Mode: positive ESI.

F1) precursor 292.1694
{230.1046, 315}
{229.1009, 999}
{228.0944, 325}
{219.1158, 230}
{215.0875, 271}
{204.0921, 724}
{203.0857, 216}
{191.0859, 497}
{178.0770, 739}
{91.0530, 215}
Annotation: C20H22NO+; most likely C20H21NO as [M+H]+. No structure assigned. Retention 239 s.
Ranked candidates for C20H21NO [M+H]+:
- CN(C)CCC=C1c2ccccc2C2OC2c2ccccc21: 0.25
- CN(C)CCC=C1c2ccccc2CC(=O)c2ccccc21 (in silico): 0.11
- other: 0.64
Peak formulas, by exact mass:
- m/z 178.0770 C14H10+•
- m/z 191.0859 C15H11+ loss of C5H11NO
- m/z 203.0857 C16H11+ loss of C4H11NO
- m/z 204.0921 C16H12+•
- m/z 219.1158 C17H15+ loss of C3H7NO
- m/z 228.0944 C18H12+•
- m/z 229.1009 C18H13+ loss of C2H9NO

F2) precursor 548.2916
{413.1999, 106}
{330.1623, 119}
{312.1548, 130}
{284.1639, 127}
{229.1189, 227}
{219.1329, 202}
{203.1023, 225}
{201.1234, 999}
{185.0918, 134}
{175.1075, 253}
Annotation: C23H42N5O10+; most likely C23H41N5O10 as [M+H]+. No structure assigned. Likely class: Carboxylic acids and derivatives. Retention 165 s.
Peak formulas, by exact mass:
- m/z 175.1075 C7H15N2O3+
- m/z 185.0918 C8H13N2O3+
- m/z 201.1234 C9H17N2O3+
- m/z 203.1023 C8H15N2O4+
- m/z 219.1329 C9H19N2O4+
- m/z 229.1189 C10H17N2O4+
- m/z 284.1639 C18H22NO2+
- m/z 312.1548 C14H22N3O5+
- m/z 330.1623 C9H24N5O8+

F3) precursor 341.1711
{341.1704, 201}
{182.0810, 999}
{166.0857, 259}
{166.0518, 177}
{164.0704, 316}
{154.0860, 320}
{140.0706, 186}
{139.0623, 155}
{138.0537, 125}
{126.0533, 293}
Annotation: Ion formula C16H25N2O6+; adduct and structure open. Likely class: Carboxylic acids and derivatives. Retention 233 s.
Peak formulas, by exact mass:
- m/z 139.0623 C7H9NO2+•
- m/z 140.0706 C7H10NO2+
- m/z 154.0860 C8H12NO2+ loss of C8H13NO4
- m/z 164.0704 C9H10NO2+ loss of C7H15NO4
- m/z 166.0518 C11H6N2+•
- m/z 166.0857 C9H12NO2+ loss of C7H13NO4
- m/z 182.0810 C9H12NO3+ loss of C7H13NO3
- m/z 341.1704 C16H25N2O6+ precursor

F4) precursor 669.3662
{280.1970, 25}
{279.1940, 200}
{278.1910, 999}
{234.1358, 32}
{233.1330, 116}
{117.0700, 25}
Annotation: Ion formula C42H50N2NaO4+; adduct and structure open. Retention 273 s.
Ranked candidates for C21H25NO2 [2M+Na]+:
- CN(C)CCCC1(OC=O)c2ccccc2CCc2ccccc21 (in silico): 0.15
- other: 0.85
Peak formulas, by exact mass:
- m/z 233.1330 C18H17+
- m/z 278.1910 C20H24N+

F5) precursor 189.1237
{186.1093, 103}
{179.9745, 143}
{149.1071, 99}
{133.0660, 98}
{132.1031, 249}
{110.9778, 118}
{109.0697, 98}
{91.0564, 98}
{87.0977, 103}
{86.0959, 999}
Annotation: C8H17N2O3+; most likely C8H16N2O3 as [M+H]+. No structure assigned. Likely class: Carboxylic acids and derivatives. Retention 33 s.
Ranked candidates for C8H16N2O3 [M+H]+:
- Gly-Leu, CC(C)CC(NC(=O)CN)C(=O)O: 0.26
- Gly-Ile, CCC(C)C(NC(=O)CN)C(=O)O: 0.04
- other: 0.70
Peak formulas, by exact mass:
- m/z 86.0959 C5H12N+ loss of C3H5NO3

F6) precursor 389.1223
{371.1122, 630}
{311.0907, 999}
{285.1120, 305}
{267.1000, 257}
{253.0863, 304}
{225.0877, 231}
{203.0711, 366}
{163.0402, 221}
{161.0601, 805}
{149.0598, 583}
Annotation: C20H21O8+; most likely C20H20O8 as [M+H]+. No structure assigned. Retention 245 s.
Peak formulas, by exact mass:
- m/z 149.0598 C9H9O2+
- m/z 161.0601 C10H9O2+
- m/z 203.0711 C12H11O3+ loss of C8H10O5
- m/z 253.0863 C16H13O3+ loss of C4H8O5
- m/z 267.1000 C17H15O3+ loss of C3H6O5
- m/z 285.1120 C17H17O4+ loss of C3H4O4
- m/z 311.0907 C18H15O5+ loss of C2H6O3
- m/z 371.1122 C20H19O7+ loss of H2O

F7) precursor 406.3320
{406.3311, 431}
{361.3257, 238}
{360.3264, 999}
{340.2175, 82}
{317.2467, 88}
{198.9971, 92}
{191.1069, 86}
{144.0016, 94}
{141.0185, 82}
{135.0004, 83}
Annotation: Ion formula C25H44NO3+; adduct and structure open. Retention 510 s.
Peak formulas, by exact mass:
- m/z 191.1069 C12H15O2+
- m/z 317.2467 C21H33O2+ loss of C4H11NO
- m/z 360.3264 C24H42NO+ loss of CH2O2
- m/z 406.3311 C25H44NO3+ precursor

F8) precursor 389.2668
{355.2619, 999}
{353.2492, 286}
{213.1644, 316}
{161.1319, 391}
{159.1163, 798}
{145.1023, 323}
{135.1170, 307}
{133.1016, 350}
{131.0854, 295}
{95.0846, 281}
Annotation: Level 3: related to the [M+H-2H2O]+ ion of 3a,4b,7a-trihydroxy-5b-cholanoic acid, CC(CCC(=O)O)C1CCC2C3C(O)CC4C(O)C(O)CCC4(C)C3CCC12C, with +O (+15.9949 Da). Ion formula C24H37O4+. The scaffold is a hypothesis. Retention 299 s.
Peak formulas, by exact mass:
- m/z 95.0846 C7H11+
- m/z 131.0854 C10H11+
- m/z 133.1016 C10H13+
- m/z 135.1170 C10H15+
- m/z 159.1163 C12H15+
- m/z 161.1319 C12H17+
- m/z 213.1644 C16H21+ loss of C8H16O4
- m/z 353.2492 C24H33O2+ loss of 2 H2O

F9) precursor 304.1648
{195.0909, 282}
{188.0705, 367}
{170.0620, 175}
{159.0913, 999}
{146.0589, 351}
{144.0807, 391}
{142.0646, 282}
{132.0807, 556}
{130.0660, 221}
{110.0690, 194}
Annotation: C16H22N3O3+; most likely C16H21N3O3 as [M+H]+. No structure assigned. Likely class: Carboxylic acids and derivatives. Retention 153 s.
Ranked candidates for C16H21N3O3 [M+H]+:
- tryptophylvaline, CC(C)C(NC(=O)C(N)Cc1c[nH]c2ccccc12)C(=O)O: 0.09
- Val-trp, CC(C)C(N)C(=O)NC(Cc1c[nH]c2ccccc12)C(=O)O: 0.06
- other: 0.85
Peak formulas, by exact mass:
- m/z 130.0660 C9H8N+ loss of C7H14N2O3
- m/z 132.0807 C9H10N+ loss of C7H12N2O3
- m/z 142.0646 C10H8N+ loss of C6H14N2O3
- m/z 144.0807 C10H10N+ loss of C6H12N2O3
- m/z 146.0589 C9H8NO+ loss of C7H14N2O2
- m/z 159.0913 C10H11N2+ loss of C6H11NO3
- m/z 188.0705 C11H10NO2+ loss of C5H12N2O
- m/z 195.0909 C13H11N2+ loss of C3H11NO3

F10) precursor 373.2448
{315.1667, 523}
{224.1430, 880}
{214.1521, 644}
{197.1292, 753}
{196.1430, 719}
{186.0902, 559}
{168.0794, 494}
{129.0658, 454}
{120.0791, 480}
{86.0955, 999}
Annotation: C17H33N4O5+; most likely C17H32N4O5 as [M+H]+. No structure assigned. Retention 181 s.
Peak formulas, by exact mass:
- m/z 86.0955 C5H12N+
- m/z 129.0658 C5H9N2O2+
- m/z 186.0902 C12H12NO+ loss of C5H21N3O4
- m/z 196.1430 C10H18N3O+ loss of C7H15NO4
- m/z 197.1292 C10H17N2O2+ loss of C7H16N2O3
- m/z 224.1430 C16H18N+ loss of CH15N3O5
- m/z 315.1667 C13H23N4O5+ loss of C4H10

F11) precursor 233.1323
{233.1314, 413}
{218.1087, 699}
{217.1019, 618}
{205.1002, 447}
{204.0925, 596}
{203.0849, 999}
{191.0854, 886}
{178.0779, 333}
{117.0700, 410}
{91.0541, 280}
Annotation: Ion formula C18H17+; adduct and structure open. Likely class: Dibenzocycloheptenes. Retention 272 s.
Peak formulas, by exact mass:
- m/z 91.0541 C7H7+ loss of C11H10
- m/z 117.0700 C9H9+ loss of C9H8
- m/z 178.0779 C14H10+•
- m/z 191.0854 C15H11+ loss of C3H6
- m/z 203.0849 C16H11+ loss of C2H6
- m/z 204.0925 C16H12+•
- m/z 205.1002 C16H13+ loss of C2H4
- m/z 217.1019 C17H13+ loss of CH4
- m/z 218.1087 C17H14+•
- m/z 233.1314 C18H17+ precursor

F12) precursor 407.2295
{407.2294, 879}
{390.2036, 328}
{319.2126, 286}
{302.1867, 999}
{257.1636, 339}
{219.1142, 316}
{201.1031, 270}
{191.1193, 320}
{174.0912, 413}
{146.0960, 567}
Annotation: Ion formula C20H31N4O5+; adduct and structure open. Likely class: Carboxylic acids and derivatives. Retention 168 s.
Peak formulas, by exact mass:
- m/z 146.0960 C10H12N+
- m/z 174.0912 C11H12NO+
- m/z 201.1031 C12H13N2O+
- m/z 257.1636 C16H21N2O+ loss of C4H10N2O4
- m/z 302.1867 C17H24N3O2+ loss of C3H7NO3
- m/z 319.2126 C17H27N4O2+ loss of C3H4O3
- m/z 390.2036 C20H28N3O5+ loss of NH3
- m/z 407.2294 C20H31N4O5+ precursor

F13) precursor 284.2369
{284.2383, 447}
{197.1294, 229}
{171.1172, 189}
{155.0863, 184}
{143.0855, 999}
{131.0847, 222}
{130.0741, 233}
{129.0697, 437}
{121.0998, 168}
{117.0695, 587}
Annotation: Ion formula C20H30N+; adduct and structure open. Retention 318 s.
Peak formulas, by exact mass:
- m/z 117.0695 C9H9+ loss of C11H21N
- m/z 129.0697 C10H9+ loss of C10H21N
- m/z 131.0847 C10H11+ loss of C10H19N
- m/z 143.0855 C11H11+ loss of C9H19N
- m/z 155.0863 C12H11+ loss of C8H19N
- m/z 171.1172 C13H15+ loss of C7H15N
- m/z 284.2383 C20H30N+ precursor

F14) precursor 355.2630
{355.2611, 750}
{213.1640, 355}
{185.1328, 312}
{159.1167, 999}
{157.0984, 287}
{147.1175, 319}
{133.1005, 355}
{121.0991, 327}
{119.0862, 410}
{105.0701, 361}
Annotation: Ion formula C24H35O2+; adduct and structure open. Likely class: Steroids and steroid derivatives. Retention 290 s.
Peak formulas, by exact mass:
- m/z 105.0701 C8H9+
- m/z 119.0862 C9H11+
- m/z 133.1005 C10H13+
- m/z 147.1175 C11H15+
- m/z 159.1167 C12H15+ loss of C12H20O2
- m/z 185.1328 C14H17+ loss of C10H18O2
- m/z 213.1640 C16H21+ loss of C8H14O2
- m/z 355.2611 C24H35O2+ precursor

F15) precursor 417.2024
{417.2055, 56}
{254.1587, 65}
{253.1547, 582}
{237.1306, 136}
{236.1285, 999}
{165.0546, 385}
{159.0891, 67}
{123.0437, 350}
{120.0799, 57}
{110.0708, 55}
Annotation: C22H29N2O6+; most likely C22H28N2O6 as [M+H]+. No structure assigned. Retention 187 s.
Ranked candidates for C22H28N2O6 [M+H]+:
- O=C(CCc1ccc(O)c(O)c1)NCCCCNC(=O)CCc1ccc(O)c(O)c1 (in silico): 0.21
- O=C(CCc1ccc(O)cc1O)NCCCCNC(=O)CCc1ccc(O)cc1O: 0.04
- other: 0.75
Peak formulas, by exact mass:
- m/z 120.0799 C8H10N+
- m/z 123.0437 C7H7O2+
- m/z 165.0546 C9H9O3+
- m/z 236.1285 C13H18NO3+ loss of C9H11NO3
- m/z 253.1547 C13H21N2O3+ loss of C9H8O3
- m/z 417.2055 C22H29N2O6+ precursor

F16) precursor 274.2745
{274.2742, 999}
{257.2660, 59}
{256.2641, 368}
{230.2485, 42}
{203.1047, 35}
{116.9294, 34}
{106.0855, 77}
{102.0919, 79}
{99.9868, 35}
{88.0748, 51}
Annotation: Ion formula C16H36NO2+; adduct and structure open. Retention 316 s.
Ranked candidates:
- Palmitic acid, CCCCCCCCCCCCCCCC(=O)O as [M+NH4]+: 0.26
- Lauryldiethanolamine, CCCCCCCCCCCCN(CCO)CCO as [M+H]+: 0.11
- other: 0.63
Peak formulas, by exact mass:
- m/z 88.0748 C4H10NO+ loss of C12H26O
- m/z 102.0919 C5H12NO+ loss of C11H24O
- m/z 106.0855 C4H12NO2+ loss of C12H24
- m/z 230.2485 C14H32NO+ loss of C2H4O
- m/z 256.2641 C16H34NO+ loss of H2O
- m/z 274.2742 C16H36NO2+ precursor

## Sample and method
Organism: Mus musculus
Instrument: maXis
Sample metadata: treatment stage: Treatment; material: feces; method: C18 reverse phase, positive ESI LC-MS/MS; treatment: HMO in drinking water; time: day of treatment: d5
